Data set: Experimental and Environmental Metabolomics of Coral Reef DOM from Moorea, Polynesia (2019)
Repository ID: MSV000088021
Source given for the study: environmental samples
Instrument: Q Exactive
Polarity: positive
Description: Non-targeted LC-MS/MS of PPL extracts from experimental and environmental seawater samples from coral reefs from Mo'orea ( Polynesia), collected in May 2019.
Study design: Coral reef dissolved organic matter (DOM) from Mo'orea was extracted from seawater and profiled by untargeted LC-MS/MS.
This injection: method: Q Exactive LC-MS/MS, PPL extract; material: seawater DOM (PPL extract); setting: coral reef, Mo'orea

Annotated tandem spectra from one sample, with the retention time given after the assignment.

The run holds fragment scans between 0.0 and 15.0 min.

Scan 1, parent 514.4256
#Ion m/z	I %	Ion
95.0857	11	C7H11+
109.1012	9	C8H13+
135.1171	12	C10H15+
145.1011	14	C11H13+
157.1015	17	C12H13+
159.1169	10	C12H15+
162.1279	11	C11H16N+
173.1326	9	C13H17+
175.1485	10	C13H19+
187.1485	16	C14H19+
197.1325	24	C15H17+
204.1746	14	C14H22N+
214.1596	17	C15H20N+
215.1433	27	C15H19O+
218.1544	16	C14H20NO+
232.1699	100	C15H22NO+
233.1531	16	C15H21O2+
250.1790	14
294.2795	52	C19H36NO+
322.2737	15	C20H36NO2+
478.4047	12	C33H52NO+ (loss of 2 H2O)
496.4155	18	C33H54NO2+ (loss of H2O)
Scan 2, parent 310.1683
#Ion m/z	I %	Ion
85.0649	11	C5H9O+
100.0757	12	C5H10NO+
137.0598	3
155.0704	8	C8H11O3+
156.1384	100	C9H18NO+
Scan 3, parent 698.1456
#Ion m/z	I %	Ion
85.0649	13	C5H9O+
91.0576	21	C4H11S+
99.0440	7	C5H7O2+
107.0855	9	C8H11+
109.0648	9	C7H9O+
116.0891	7
149.0451	14	C5H9O5+
149.0962	8	C10H13O+
153.0908	7	C9H13O2+
165.0910	7	C10H13O2+
167.0556	23	C5H11O6+
227.2006	16	C14H27O2+
250.0756	7
284.0254	13
308.0627	9
324.0934	100
398.1119	18
458.0789	22
532.0958	8
534.9694	10
680.1353	81	C26H29F3N3O13S+ (loss of H2O)
698.1465	14	C26H31F3N3O14S+ precursor
Scan 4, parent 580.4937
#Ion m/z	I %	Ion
109.1011	11	C8H13+
119.0856	3
137.0962	3
154.1227	100	C9H16NO+
181.1227	8	C11H17O2+
198.1491	4	C11H20NO2+
316.2485	27	C17H34NO4+
418.3673	11	C27H48NO2+
462.3955	8	C29H52NO3+
Scan 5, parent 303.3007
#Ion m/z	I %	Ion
123.0805	4
128.1434	7	C8H18N+
135.0805	3
136.0839	3
156.1384	6	C9H18NO+
170.1904	100	C11H24N+
174.1489	36	C9H20NO2+
232.1416	7
250.1521	25
268.1626	17
285.1518	3
303.3007	12	C17H39N2O2+ precursor
Scan 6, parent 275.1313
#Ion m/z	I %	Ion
79.0543	10	C6H7+
85.0285	23	C4H5O2+
91.0542	6	C7H7+
93.0699	100	C7H9+
95.0492	50	C6H7O+
95.0855	83	C7H11+
97.0648	7	C6H9O+
97.1012	8	C7H13+
99.0440	19	C5H7O2+
107.0855	38	C8H11+
109.0648	28	C7H9O+
111.0805	6	C7H11O+
125.0961	61	C8H13O+
127.0754	6	C7H11O2+
135.0804	91	C9H11O+
137.0602	7	C8H9O2+
153.0911	74	C9H13O2+
155.0703	59	C8H11O3+
167.1067	75	C10H15O2+
195.1011	6	C11H15O3+ (loss of C2H8OS)
213.1123	48	C11H17O4+ (loss of C2H6S)
217.1047	7
Scan 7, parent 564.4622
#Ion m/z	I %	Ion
81.0700	7	C6H9+
95.0489	3
95.0855	7	C7H11+
98.0601	10	C5H8NO+
105.0336	35	C7H5O+
106.0370	8
109.1012	4
111.0442	4
112.0758	20	C6H10NO+
121.1013	3
128.0706	4	C6H10NO2+
154.1587	18	C10H20N+
163.0755	100	C10H11O2+
164.0789	39
172.1694	22	C10H22NO+
264.1961	13	C16H26NO2+
282.2067	42	C16H28NO3+
300.2169	45	C16H30NO4+
436.4126	4
487.3609	3
Scan 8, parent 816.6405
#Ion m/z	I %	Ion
83.0857	8	C6H11+
85.1014	15	C6H13+
87.0442	11	C4H7O2+
89.0598	100	C4H9O2+
97.1014	6	C7H13+
111.1169	3
117.0910	8	C6H13O2+
133.0860	46
154.1229	3
177.1125	15	C8H17O4+
245.1407	3
259.2790	3
775.5278	3
Scan 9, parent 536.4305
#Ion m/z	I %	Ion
95.0855	5	C7H11+
109.1012	14	C8H13+
119.0856	5	C9H11+
137.0963	4	C9H13O+
154.1227	100	C9H16NO+
181.1224	7	C11H17O2+
198.1492	5	C11H20NO2+
274.2014	34	C14H28NO4+
398.3423	5
416.3526	12	C27H46NO2+
460.3780	6	C29H50NO3+ (loss of C3H8O2)
Scan 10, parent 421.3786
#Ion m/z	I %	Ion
95.0856	19	C7H11+
97.1012	9	C7H13+
123.0805	3
140.1070	100	C8H14NO+
157.1337	92	C8H17N2O+
Scan 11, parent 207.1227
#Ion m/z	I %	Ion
89.0598	25	C4H9O2+
99.0440	3
105.0699	3
109.0649	3
117.0547	100	C5H9O3+ (loss of C4H10O2)
117.0910	54	C6H13O2+ (loss of C3H6O3)
119.0855	4
133.1012	3
135.1016	17	C6H15O3+ (loss of C3H4O2)
147.0805	5
149.0962	8
161.0962	6
165.0910	5
189.0903	3
190.0321	9
Scan 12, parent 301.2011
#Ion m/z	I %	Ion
81.0701	10	C6H9+
85.0649	100	C5H9O+
93.0699	11	C7H9+
95.0492	10	C6H7O+
95.0855	9	C7H11+
97.0648	7	C6H9O+
99.0441	11	C5H7O2+
105.0699	7	C8H9+
107.0856	27	C8H11+
109.0648	23	C7H9O+
121.1012	17
123.0805	26
125.0961	17	C8H13O+
131.0856	13	C10H11+
145.1012	8	C11H13+
149.0962	26	C10H13O+
167.1068	71	C10H15O2+
183.1016	14	C10H15O3+
184.1052	19
208.1052	11
266.1476	10
283.1361	14
Scan 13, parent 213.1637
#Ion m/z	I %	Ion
81.0701	11	C6H9+
88.0757	10
93.0698	15	C7H9+
95.0856	14	C7H11+
97.0648	8
107.0855	17	C8H11+
109.0649	9
109.1015	8	C8H13+
111.0806	15
121.1011	11
125.0964	8
137.0963	9
143.0854	9	C11H11+ (loss of C5H10)
153.0908	10
157.1013	23	C12H13+ (loss of C4H8)
171.1170	33	C13H15+ (loss of C3H6)
185.1329	13	C14H17+ (loss of C2H4)
195.1171	11
195.1378	8
196.1700	13
198.1401	9	C15H18+•
213.1639	100	C16H21+ precursor
Scan 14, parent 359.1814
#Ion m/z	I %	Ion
99.0443	1
109.0648	1
138.0551	1
186.1002	4
199.1082	1	C9H15N2O3+
200.1159	2
227.1393	17	C11H19N2O3+
230.0899	1
245.1137	2	C10H17N2O5+
245.1317	1
249.1241	1
251.1386	1	C13H19N2O3+
271.1291	15	C12H19N2O5+ (loss of C4H8O2)
296.1151	1
300.1682	8	C14H24N2O5+•
306.1000	1
323.1598	1
324.1102	1
342.0833	1
342.1218	1
344.1583	5	C15H24N2O7+•
359.1818	100	C16H27N2O7+ precursor
Scan 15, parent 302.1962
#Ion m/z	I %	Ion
93.0700	5	C7H9+
99.0441	6
107.0855	11	C8H11+
119.0855	5	C9H11+
121.1012	7
123.0804	7
135.0805	6	C9H11O+
139.0754	7	C8H11O2+
151.0754	6	C9H11O2+
165.0911	20	C10H13O2+
175.1481	12	C13H19+
181.1222	5
185.1323	5	C14H17+
193.0860	7
203.1432	53	C14H19O+ (loss of CH9NO4)
209.1172	9
211.0966	11
221.1537	35	C14H21O2+ (loss of CH7NO3)
231.1381	20	C15H19O2+ (loss of H9NO3)
249.1486	73	C15H21O3+ (loss of 2 H2O + NH3)
267.1592	100	C15H23O4+ (loss of H2O + NH3)
285.1693	6	C15H25O5+ (loss of NH3)
Scan 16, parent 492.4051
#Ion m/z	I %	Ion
81.0701	17	C6H9+
85.0649	17	C5H9O+
93.0699	44	C7H9+
95.0857	25	C7H11+
98.0602	19	C5H8NO+
105.0699	17	C8H9+
107.0856	73	C8H11+
109.1014	29	C8H13+
110.0963	27	C7H12N+
123.1167	30	C9H15+
125.0963	29	C8H13O+
133.1011	84
150.1278	82	C10H16N+
151.1123	29	C10H15O+
153.0910	30	C9H13O2+
167.1070	21	C10H15O2+
168.1385	98	C10H18NO+
193.1228	21	C12H17O2+
210.1492	21	C12H20NO2+
211.1326	35	C12H19O3+
228.1595	100	C12H22NO3+
414.3728	18	C28H48NO+ (loss of C2H6O3)
Scan 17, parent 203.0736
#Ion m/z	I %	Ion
79.0544	17	C6H7+
81.0700	34	C6H9+
93.0699	45	C7H9+
95.0492	9	C6H7O+
95.0856	90	C7H11+
97.0648	19	C6H9O+
103.0212	19	C4H7OS+
107.0855	10	C8H11+ (loss of CH4O3S)
109.0648	15	C7H9O+ (loss of C2H6O2S)
111.0805	10	C7H11O+ (loss of C2H4O2S)
115.0577	10	C6H11S+ (loss of C3H4O3)
121.1012	87
123.0804	100
125.0598	11	C7H9O2+ (loss of C2H6OS)
135.0804	51	C9H11O+ (loss of H4O2S)
137.0961	25	C9H13O+ (loss of H2O2S)
139.1118	14	C9H15O+ (loss of O2S)
141.0910	65	C8H13O2+ (loss of CH2OS)
143.0526	24	C7H11OS+ (loss of C2H4O2)
167.0526	26	C9H11OS+ (loss of 2 H2O)
185.0628	26	C9H13O2S+ (loss of H2O)
203.0737	87	C9H15O3S+ precursor
Scan 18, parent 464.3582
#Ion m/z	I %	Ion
81.0701	10	C6H9+
85.0649	16	C5H9O+
93.0699	7	C7H9+
95.0491	8	C6H7O+
95.0856	12	C7H11+
107.0856	14	C8H11+
109.1012	11	C8H13+
121.1012	9
123.1170	8	C9H15+
147.1166	7	C11H15+
149.0958	7	C10H13O+
151.1118	9	C10H15O+
163.0754	18	C10H11O2+
165.0912	10	C10H13O2+
165.1276	7	C11H17O+
199.1322	10	C11H19O3+
201.1642	8	C15H21+
209.1535	14	C13H21O2+
237.1845	9	C15H25O2+
255.2319	100	C16H31O2+
256.2347	7
285.1844	16
Scan 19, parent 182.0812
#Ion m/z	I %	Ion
95.0491	5	C6H7O+ (loss of C3H5NO2)
123.0440	13	C7H7O2+ (loss of C2H5NO)
140.0706	81	C7H10NO2+ (loss of C2H2O)
141.0545	100	C7H9O3+ (loss of C2H3N)
Scan 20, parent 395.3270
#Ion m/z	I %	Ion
81.0701	18	C6H9+
85.0649	11	C5H9O+
93.0700	15	C7H9+
95.0856	17	C7H11+
105.0700	11	C8H9+
107.0856	19	C8H11+
109.0649	13	C7H9O+
109.1013	14	C8H13+
119.0856	12	C9H11+
121.1012	15
131.0855	11	C10H11+
133.1013	13
145.1013	11	C11H13+
149.0963	16	C10H13O+
159.1168	11	C12H15+
167.1067	11	C10H15O2+
210.1854	100	C13H24NO+
227.2119	19	C13H27N2O+
328.2643	11	C22H34NO+ (loss of CH9NO2)
329.2479	17
346.2745	21	C22H36NO2+ (loss of CH7NO)
363.3010	71	C22H39N2O2+ (loss of CH4O)
Scan 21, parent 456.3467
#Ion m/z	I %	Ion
81.0700	15	C6H9+
83.0858	10	C6H11+
85.1013	10	C6H13+
93.0698	10	C7H9+
95.0854	17	C7H11+
97.1013	10	C7H13+
99.0442	9	C5H7O2+
107.0492	30	C7H7O+
109.1012	16	C8H13+
123.1169	12	C9H15+
129.0699	90	C10H9+
131.0491	83	C9H7O+
132.0809	43	C9H10N+
133.0646	13	C9H9O+
138.0913	11	C8H12NO+
142.0863	16	C7H12NO2+
149.0596	10	C9H9O2+
174.0914	81	C11H12NO+
175.0753	72	C11H11O2+
192.1019	100	C11H14NO2+
229.1801	75	C13H25O3+
282.2811	14
Scan 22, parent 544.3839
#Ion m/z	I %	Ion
81.0700	10	C6H9+
85.0649	17	C5H9O+
93.0700	16	C7H9+
95.0492	12	C6H7O+
95.0855	14	C7H11+
107.0855	23	C8H11+
109.0649	13	C7H9O+
109.1012	16	C8H13+
111.0804	14	C7H11O+
119.0854	11	C9H11+
121.1011	17
125.0961	36	C8H13O+
133.1013	10
143.1067	21	C8H15O2+
149.0962	15	C10H13O+
151.1117	13	C10H15O+
153.0910	10	C9H13O2+
163.0755	10	C10H11O2+
167.1069	13	C10H15O2+
199.1328	100	C11H19O3+
217.1589	10	C15H21O+
235.1693	20	C15H23O2+
Scan 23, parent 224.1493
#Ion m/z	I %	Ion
89.0598	18	C4H9O2+
117.0547	100	C5H9O3+
117.0909	90	C6H13O2+
135.1015	37	C6H15O3+ (loss of C3H7NO2)

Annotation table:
1 (514.4256): Best ion formula, uncertain: C33H56NO3+. Retention 12.3 min.
2 (310.1683): Formula C13H27NO5S ([M+H]+), rings plus double bonds: 1. No structure assigned. Retention 8.5 min.
3 (698.1456): Ion C26H31F3N3O14S+; neutral C26H30F3N3O14S, RDBE 12; structure open. Retention 10.5 min.
4 (580.4937): Composition C35H66NO5+; not identified further. Retention 12.8 min.
5 (303.3007): Ion C17H39N2O2+, likely [M+H]+ of C17H38N2O2; structure open. Class: Organonitrogen compounds. Retention 5.2 min.
Ranked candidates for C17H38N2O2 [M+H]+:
- CCCCN(CCCC)CC(C)N(CC(C)O)CC(C)O 0.11
- CCCCN(CCCC)C(C)CN(CC(C)O)CC(C)O 0.03
- CCCCN(CCCC)C(CC)N(CC(C)O)CC(C)O (in silico) 0.03
- CCCCN(CCCC)CCCN(CC(C)O)CC(C)O 0.03
- none of these 0.80
6 (275.1313): Best formula C13H22O4S as [M+H]+; not identified further. Retention 2.3 min.
7 (564.4622): Composition C34H62NO5+; not identified further. Retention 12.0 min.
8 (816.6405): Ion C42H90NO13+, likely [M+NH4]+ of C42H86O13; structure open. Class: Organooxygen compounds. Retention 12.7 min.
Ranked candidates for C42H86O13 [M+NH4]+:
- CCCCCCCCCCCCCCCCCCOCCOCCOCCOCCOCCOCCOCCOCCOCCOCCOCCOCCO 0.49
- none of these 0.51
9 (536.4305): Composition C32H58NO5+; not identified further. Retention 11.6 min.
10 (421.3786): Best ion formula, uncertain: C26H49N2O2+. Retention 11.3 min.
11 (207.1227): Ion C9H19O5+, likely [M+H]+ of C9H18O5; structure open. Retention 3.8 min.
12 (301.2011): Composition C16H29O5+; not identified further. Another ion of the same compound would help confirm this. Retention 5.4 min.
13 (213.1637): Composition C16H21+; not identified further. Retention 10.0 min.
14 (359.1814): Ion C16H27N2O7+, likely [M+H]+ of C16H26N2O7; structure open. Retention 2.2 min.
15 (302.1962): Level 3: related to the [M+NH4]+ ion of Isolactarorufin, CC1(C)CC2C(C1)C(C)(O)C13CC1(COC3=O)C2O, with +H2O (+18.0106 Da). That gives C15H28NO5+. The scaffold is a hypothesis. Retention 5.8 min.
16 (492.4051): Composition C30H54NO4+; not identified further. Retention 11.7 min.
17 (203.0736): Composition C9H15O3S+; not identified further. Retention 2.9 min.
18 (464.3582): Composition C24H50NO7+; not identified further. Another ion of the same compound would help confirm this. Retention 11.0 min.
19 (182.0812): Composition C9H12NO3+; not identified further. Retention 3.8 min.
20 (395.3270): Ion C23H43N2O3+, likely [M+H]+ of C23H42N2O3; structure open. Retention 9.7 min.
21 (456.3467): Composition C29H46NO3+; not identified further. Retention 11.4 min.
22 (544.3839): Ion C29H54NO8+, likely [M+NH4]+ of C29H50O8; structure open. Retention 10.8 min.
23 (224.1493): Composition C9H22NO5+; not identified further. Retention 3.8 min.
